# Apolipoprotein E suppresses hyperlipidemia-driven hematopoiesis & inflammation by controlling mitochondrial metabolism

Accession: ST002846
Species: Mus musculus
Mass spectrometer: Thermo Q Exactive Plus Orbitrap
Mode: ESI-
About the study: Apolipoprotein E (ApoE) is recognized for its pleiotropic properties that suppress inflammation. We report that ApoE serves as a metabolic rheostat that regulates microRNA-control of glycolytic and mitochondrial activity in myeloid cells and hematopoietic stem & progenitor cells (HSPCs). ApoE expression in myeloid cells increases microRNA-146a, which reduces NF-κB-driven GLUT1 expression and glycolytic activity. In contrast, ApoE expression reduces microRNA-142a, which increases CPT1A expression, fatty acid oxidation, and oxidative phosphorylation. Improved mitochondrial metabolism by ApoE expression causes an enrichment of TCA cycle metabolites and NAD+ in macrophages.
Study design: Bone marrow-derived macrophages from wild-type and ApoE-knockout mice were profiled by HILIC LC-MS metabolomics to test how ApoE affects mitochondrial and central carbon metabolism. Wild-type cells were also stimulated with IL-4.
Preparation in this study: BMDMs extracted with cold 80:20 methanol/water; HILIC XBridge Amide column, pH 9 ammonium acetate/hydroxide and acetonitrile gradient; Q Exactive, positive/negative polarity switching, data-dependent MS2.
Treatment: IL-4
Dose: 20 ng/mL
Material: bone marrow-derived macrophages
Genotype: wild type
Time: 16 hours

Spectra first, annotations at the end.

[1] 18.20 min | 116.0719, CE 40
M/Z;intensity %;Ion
116.0720;100;precursor
73.0297;10;C3H5O2- loss of C2H5N
99.9259;5;
74.0250;4;C2H4NO2- loss of C3H6
72.0456;2;C3H6NO- loss of C2H4O
98.0249;2;
59.0140;2;C2H3O2- loss of C3H7N
[2] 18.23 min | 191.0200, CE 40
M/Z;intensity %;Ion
111.0090;100;C5H3O3- loss of CH4O4
87.0092;44;C3H3O3- loss of C3H4O4
85.0301;34;C4H5O2- loss of C2H2O5
59.0138;17;C2H3O2- acetate or sugar cross-ring ion
57.0344;6;C3H5O- loss of C3H2O6
129.0197;5;C5H5O4- loss of CH2O3
191.0206;4;precursor
154.9481;2;
[3] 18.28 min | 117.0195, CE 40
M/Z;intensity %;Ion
73.0297;100;C3H5O2- loss of CO2
117.0196;37;precursor
99.9259;21;
59.0138;18;C2H3O2- loss of C2H2O2
99.0088;8;C4H3O3- loss of H2O
75.0086;4;
71.0504;3;
[4] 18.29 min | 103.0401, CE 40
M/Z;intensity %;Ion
59.0138;100;C2H3O2- loss of C2H4O
73.0297;58;C3H5O2- loss of CH2O
103.0401;51;precursor
57.0344;19;C3H5O- loss of CH2O2
50.9652;5;
[5] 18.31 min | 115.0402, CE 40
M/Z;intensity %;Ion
71.0504;100;C4H7O- loss of CO2
71.0140;82;C3H3O2- loss of C2H4O
115.0402;80;precursor
97.0297;20;C5H5O2- loss of H2O
59.0137;17;C2H3O2- loss of C3H4O
74.0247;15;
73.0411;10;
88.0279;8;
[6] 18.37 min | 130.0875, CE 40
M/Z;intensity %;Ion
130.0876;100;precursor
88.0407;3;C3H6NO2- loss of C3H6
55.0662;1;
61.0483;1;
[7] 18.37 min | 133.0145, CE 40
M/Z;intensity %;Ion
115.0039;100;C4H3O4- loss of H2O
133.0146;49;precursor
71.0140;41;C3H3O2- loss of CH2O3
72.9933;10;C2HO3- loss of C2H4O2
59.0138;5;C2H3O2- loss of C2H2O3
89.0246;4;C3H5O3- loss of CO2
82.9176;3;
87.0454;3;
84.9320;3;
[8] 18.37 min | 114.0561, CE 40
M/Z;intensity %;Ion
114.0562;100;precursor
71.0504;4;C4H7O- loss of HNCO
71.0140;4;C3H3O2- loss of C2H5N
97.0295;2;C5H5O2- loss of NH3
72.0093;2;C2H2NO2- loss of C3H6

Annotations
1 (116.0719): Ion formula C5H10NO2-; adduct and structure open. Likely class: Carboxylic acids and derivatives. (p = 1.00)
2 (191.0200): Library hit: Citric acid; C6H8O7; [M-H]-; O=C(O)CC(O)(CC(=O)O)C(=O)O. Compound class: Organic acids and derivatives / Carboxylic acids and derivatives.
3 (117.0195): Ion formula C4H5O4-; adduct and structure open. (p = 1.00)
4 (103.0401): Ion formula C4H7O3-; adduct and structure open. Likely class: Organooxygen compounds.
5 (115.0402): Ion formula C5H7O3-; adduct and structure open.
6 (130.0875): Ion formula C6H12NO2-; adduct and structure open.
7 (133.0145): Ion formula C4H5O5-; adduct and structure open.
8 (114.0561): Ion C5H8NO2-, likely [M-H]- of C5H9NO2; structure open.
